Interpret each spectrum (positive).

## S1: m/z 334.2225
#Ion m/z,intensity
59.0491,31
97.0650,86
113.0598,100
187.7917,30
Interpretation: The ion is C16H32NO6+. (p = 0.93). RT = 13.7 min CE 30.
Peak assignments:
  59.0491: C3H7O+
  97.0650: C6H9O+
  113.0598: C6H9O2+

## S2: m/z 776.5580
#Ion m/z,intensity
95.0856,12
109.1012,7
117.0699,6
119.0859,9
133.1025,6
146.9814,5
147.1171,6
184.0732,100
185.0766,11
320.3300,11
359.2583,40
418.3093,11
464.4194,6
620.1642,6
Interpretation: The ion is C45H79NO7P+. Likely class: Glycerophospholipids. (p = 0.98). RT = 13.7 min CE 30.
Peak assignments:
  95.0856: C7H11+
  109.1012: C8H13+
  117.0699: C9H9+
  119.0859: C9H11+
  147.1171: C11H15+
  184.0732: C5H15NO4P+
  320.3300: C22H42N+
  359.2583: C23H35O3+
  418.3093: C29H40NO+

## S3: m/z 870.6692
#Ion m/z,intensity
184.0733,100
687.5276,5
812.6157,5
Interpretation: Unknown. RT = 13.8 min CE 30.

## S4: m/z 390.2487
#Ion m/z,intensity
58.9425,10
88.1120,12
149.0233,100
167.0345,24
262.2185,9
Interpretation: Unassigned. RT = 13.8 min CE 30.

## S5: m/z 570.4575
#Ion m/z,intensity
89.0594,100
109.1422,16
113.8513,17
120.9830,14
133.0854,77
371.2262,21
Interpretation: C29H64NO9+; most likely C29H60O9 as [M+NH4]+. No structure assigned. Likely class: Organooxygen compounds. (p = 0.92). RT = 13.8 min CE 30.
Candidates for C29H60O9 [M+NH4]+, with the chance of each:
  CCCCCCCCCCCC(C)OCCOCCOCCOCCOCCOCCOCCOCCO (26%)
  CCCCCCCCCCCCCOCCOCCOCCOCCOCCOCCOCCOCCO (14%)
  CCCCCCCCCCC(CC)OCCOCCOCCOCCOCCOCCOCCOCCO (in silico) (4%)
  CCCCCCC(CCCCCC)OCCOCCOCCOCCOCCOCCOCCOCCO (in silico) (3%)
  something else (53%)
Peak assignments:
  89.0594: C4H9O2+
  133.0854: C6H13O3+
  371.2262: C16H35O9+

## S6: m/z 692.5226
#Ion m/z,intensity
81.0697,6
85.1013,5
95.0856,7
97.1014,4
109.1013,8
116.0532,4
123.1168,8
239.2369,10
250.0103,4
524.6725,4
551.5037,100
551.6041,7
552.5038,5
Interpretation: Fragments are those of a phosphatidylethanolamine. Mass fits PE 32:0, C37H74NO8P, as [M+H]+. Sum composition; the individual chains are not resolved. RT = 13.8 min CE 30.
Peak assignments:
  81.0697: C6H9+
  85.1013: C6H13+
  95.0856: C7H11+
  97.1014: C7H13+
  109.1013: C8H13+
  123.1168: C9H15+
  239.2369: C16H31O+
  551.5037: C35H67O4+

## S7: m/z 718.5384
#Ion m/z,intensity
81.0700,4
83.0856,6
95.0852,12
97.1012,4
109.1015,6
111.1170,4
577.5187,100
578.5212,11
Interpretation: [M+H]+ of PE 34:1, C39H76NO8P (rule-based lipid annotation). Only the total of carbons and double bonds is known. RT = 13.8 min CE 30.
Peak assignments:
  81.0700: C6H9+
  83.0856: C6H11+
  95.0852: C7H11+
  97.1012: C7H13+
  109.1015: C8H13+
  111.1170: C8H15+
  577.5187: C37H69O4+

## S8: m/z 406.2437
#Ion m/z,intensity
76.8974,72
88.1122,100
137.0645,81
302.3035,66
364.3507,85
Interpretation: Unassigned. RT = 13.8 min CE 30.

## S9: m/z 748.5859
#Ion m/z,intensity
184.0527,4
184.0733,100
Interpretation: Lipid: PC 33:0 (C41H82NO8P, [M+H]+). RT = 13.8 min CE 30.
Peak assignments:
  184.0733: C5H15NO4P+

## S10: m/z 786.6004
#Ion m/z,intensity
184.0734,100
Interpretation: The ion is C44H85NO8P+. Likely class: Glycerophospholipids. (p = 1.00). RT = 13.8 min CE 30.
Peak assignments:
  184.0734: C5H15NO4P+

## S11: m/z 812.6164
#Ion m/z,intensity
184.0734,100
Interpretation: Lipid PC 38:3 (C46H86NO8P, [M+H]+); chains and positions are not fixed. (p = 0.96). RT = 13.8 min CE 30.
Peak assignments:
  184.0734: C5H15NO4P+

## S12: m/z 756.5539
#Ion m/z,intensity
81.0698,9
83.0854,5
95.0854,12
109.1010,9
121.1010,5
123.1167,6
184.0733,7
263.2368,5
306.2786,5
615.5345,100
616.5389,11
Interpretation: The ion is C42H79NO8P+. Likely class: Glycerophospholipids. (p = 1.00). RT = 13.8 min CE 30.
Peak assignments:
  81.0698: C6H9+
  83.0854: C6H11+
  95.0854: C7H11+
  109.1010: C8H13+
  121.1010: C9H13+
  123.1167: C9H15+
  184.0733: C5H15NO4P+
  263.2368: C18H31O+
  306.2786: C20H36NO+
  615.5345: C40H71O4+

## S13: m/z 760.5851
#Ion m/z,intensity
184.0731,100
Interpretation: PC 34:1, C42H82NO8P, [M+H]+; phosphatidylcholine by its class-specific fragments. RT = 13.8 min CE 30.
Peak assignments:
  184.0731: C5H15NO4P+

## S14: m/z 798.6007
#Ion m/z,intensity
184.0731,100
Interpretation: The ion is C45H85NO8P+. Likely class: Glycerophospholipids. (p = 1.00). RT = 13.8 min CE 30.
Peak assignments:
  184.0731: C5H15NO4P+

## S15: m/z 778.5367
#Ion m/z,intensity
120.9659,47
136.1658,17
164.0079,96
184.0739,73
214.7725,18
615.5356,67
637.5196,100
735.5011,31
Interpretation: The ion is C42H78NNaO8P+. Likely class: Glycerophospholipids. (p = 0.94). RT = 13.9 min CE 30.
Peak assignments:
  164.0079: C2H8NNaO4P+
  637.5196: C38H72NO4P+•

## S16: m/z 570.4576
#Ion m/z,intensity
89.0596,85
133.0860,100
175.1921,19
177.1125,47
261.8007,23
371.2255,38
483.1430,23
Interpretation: C29H64NO9+; most likely C29H60O9 as [M+NH4]+. No structure assigned. Likely class: Organooxygen compounds. (p = 0.93). RT = 13.9 min CE 30.
Candidates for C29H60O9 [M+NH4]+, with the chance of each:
  CCCCCCCCCCCC(C)OCCOCCOCCOCCOCCOCCOCCOCCO (26%)
  CCCCCCCCCCCCCOCCOCCOCCOCCOCCOCCOCCOCCO (14%)
  CCCCCCCCCCC(CC)OCCOCCOCCOCCOCCOCCOCCOCCO (in silico) (4%)
  CCCCCCC(CCCCCC)OCCOCCOCCOCCOCCOCCOCCOCCO (in silico) (3%)
  something else (53%)
Peak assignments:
  89.0596: C4H9O2+
  133.0860: C6H13O3+
  177.1125: C8H17O4+

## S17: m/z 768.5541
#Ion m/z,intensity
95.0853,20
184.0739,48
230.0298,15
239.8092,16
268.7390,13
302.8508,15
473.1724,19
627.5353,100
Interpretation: The ion is C43H79NO8P+. Likely class: Glycerophospholipids. (p = 0.95). RT = 13.9 min CE 30.
Peak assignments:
  95.0853: C7H11+
  184.0739: C5H15NO4P+
  627.5353: C41H71O4+

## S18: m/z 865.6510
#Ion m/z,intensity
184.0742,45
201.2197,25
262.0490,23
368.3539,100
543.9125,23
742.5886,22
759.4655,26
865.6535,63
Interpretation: Not annotated. RT = 13.9 min CE 30.

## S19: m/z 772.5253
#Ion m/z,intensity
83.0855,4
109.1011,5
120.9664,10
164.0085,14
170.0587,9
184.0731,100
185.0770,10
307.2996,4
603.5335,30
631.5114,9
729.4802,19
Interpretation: The ion is C43H76NNaO7P+. Likely class: Glycerophospholipids. Another ion of the same compound would help confirm this. (p = 0.98). RT = 13.9 min CE 30.
Peak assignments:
  83.0855: C6H11+
  109.1011: C8H13+
  164.0085: C2H8NNaO4P+
  307.2996: C21H39O+
  603.5335: C39H71O4+
  729.4802: C41H71NaO7P+ (loss of C2H5N)

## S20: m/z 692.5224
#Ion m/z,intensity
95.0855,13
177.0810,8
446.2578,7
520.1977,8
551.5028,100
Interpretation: Level 3: PE 32:0 | C37H74NO8P | [M+H]+. RT = 13.9 min CE 30.
Peak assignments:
  95.0855: C7H11+
  551.5028: C35H67O4+

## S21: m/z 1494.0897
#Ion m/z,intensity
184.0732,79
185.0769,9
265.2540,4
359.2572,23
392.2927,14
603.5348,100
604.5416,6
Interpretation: Unknown. RT = 13.9 min CE 30.

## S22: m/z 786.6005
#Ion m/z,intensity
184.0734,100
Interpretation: The ion is C44H85NO8P+. Likely class: Glycerophospholipids. (p = 1.00). RT = 13.9 min CE 30.
Peak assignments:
  184.0734: C5H15NO4P+

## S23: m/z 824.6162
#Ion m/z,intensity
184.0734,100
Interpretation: C47H87NO8P+; most likely C47H86NO8P as [M+H]+. No structure assigned. Likely class: Glycerophospholipids. (p = 1.00). RT = 13.9 min CE 30.
Peak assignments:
  184.0734: C5H15NO4P+

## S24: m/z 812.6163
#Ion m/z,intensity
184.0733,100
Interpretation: Lipid PC 38:3 (C46H86NO8P, [M+H]+); chains and positions are not fixed. (p = 0.96). RT = 13.9 min CE 30.
Peak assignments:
  184.0733: C5H15NO4P+

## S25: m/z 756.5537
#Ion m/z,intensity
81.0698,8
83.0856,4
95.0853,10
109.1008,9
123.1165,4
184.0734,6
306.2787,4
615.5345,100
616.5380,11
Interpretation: The ion is C42H79NO8P+. Likely class: Glycerophospholipids. (p = 1.00). RT = 13.9 min CE 30.
Peak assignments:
  81.0698: C6H9+
  83.0856: C6H11+
  95.0853: C7H11+
  109.1008: C8H13+
  123.1165: C9H15+
  184.0734: C5H15NO4P+
  306.2787: C20H36NO+
  615.5345: C40H71O4+

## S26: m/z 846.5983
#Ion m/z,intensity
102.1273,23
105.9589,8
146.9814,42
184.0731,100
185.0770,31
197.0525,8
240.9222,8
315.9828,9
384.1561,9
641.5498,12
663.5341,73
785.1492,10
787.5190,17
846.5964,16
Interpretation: The ion is C47H86NNaO8P+. Likely class: Glycerophospholipids. (p = 0.96). RT = 13.9 min CE 30.
Peak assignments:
  102.1273: C6H16N+
  146.9814: C2H5NaO4P+
  641.5498: C42H73O4+
  663.5341: C44H71O4+
  846.5964: C47H86NNaO8P+ precursor

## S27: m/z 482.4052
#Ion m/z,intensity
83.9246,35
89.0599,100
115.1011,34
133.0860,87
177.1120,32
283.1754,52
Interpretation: C25H56NO7+; most likely C25H52O7 as [M+NH4]+. No structure assigned. Likely class: Organooxygen compounds. (p = 0.91). RT = 13.9 min CE 30.
Candidates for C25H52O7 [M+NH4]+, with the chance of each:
  CCCCCCCCCCCCCOCCOCCOCCOCCOCCOCCO (28%)
  CCCCCCCCCCCC(C)OCCOCCOCCOCCOCCOCCO (in silico) (6%)
  something else (66%)
Peak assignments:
  283.1754: C12H27O7+

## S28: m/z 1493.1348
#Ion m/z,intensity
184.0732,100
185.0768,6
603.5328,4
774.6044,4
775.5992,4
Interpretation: Unassigned. RT = 13.9 min CE 30.

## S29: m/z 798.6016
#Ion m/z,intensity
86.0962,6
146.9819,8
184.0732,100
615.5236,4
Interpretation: Tentative composition C45H85NO8P+. RT = 13.9 min CE 30.
Peak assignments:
  86.0962: C5H12N+
  184.0732: C5H15NO4P+

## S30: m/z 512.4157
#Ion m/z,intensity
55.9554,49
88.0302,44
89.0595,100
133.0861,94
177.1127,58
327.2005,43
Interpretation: C26H58NO8+; most likely C26H54O8 as [M+NH4]+. No structure assigned. Likely class: Organooxygen compounds. (p = 0.93). RT = 13.9 min CE 30.
Candidates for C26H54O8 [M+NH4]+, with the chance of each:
  Dodecylheptaglycol, CCCCCCCCCCCCOCCOCCOCCOCCOCCOCCOCCO (30%)
  CCCCCCCCCCC(C)OCCOCCOCCOCCOCCOCCOCCO (in silico) (5%)
  something else (65%)
Peak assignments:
  88.0302: C7H4+•
  89.0595: C4H9O2+
  133.0861: C6H13O3+
  177.1127: C8H17O4+
  327.2005: C14H31O8+

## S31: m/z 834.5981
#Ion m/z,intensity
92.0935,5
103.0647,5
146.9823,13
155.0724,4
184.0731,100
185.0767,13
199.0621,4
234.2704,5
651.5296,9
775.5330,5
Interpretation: The ion is C46H86NNaO8P+. Likely class: Glycerophospholipids. Another ion of the same compound would help confirm this. (p = 0.98). RT = 14.0 min CE 30.
Peak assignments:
  146.9823: C2H5NaO4P+

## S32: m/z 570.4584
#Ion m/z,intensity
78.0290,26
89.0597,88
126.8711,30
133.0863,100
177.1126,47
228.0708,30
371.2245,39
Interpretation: The ion is C29H64NO9+. Likely class: Organooxygen compounds. (p = 0.97). RT = 14.0 min CE 30.
Peak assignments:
  89.0597: C4H9O2+
  133.0863: C6H13O3+
  177.1126: C8H17O4+
  228.0708: C6H14NO8+

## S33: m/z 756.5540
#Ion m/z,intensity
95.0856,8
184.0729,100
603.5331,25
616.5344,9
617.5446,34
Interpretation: [M+H]+ of PC 34:3, C42H78NO8P (rule-based lipid annotation). RT = 14.0 min CE 30.
Peak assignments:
  95.0856: C7H11+
  184.0729: C5H15NO4P+
  603.5331: C39H71O4+

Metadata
MS platform: Thermo Orbitrap ID-X Tribrid
Sample: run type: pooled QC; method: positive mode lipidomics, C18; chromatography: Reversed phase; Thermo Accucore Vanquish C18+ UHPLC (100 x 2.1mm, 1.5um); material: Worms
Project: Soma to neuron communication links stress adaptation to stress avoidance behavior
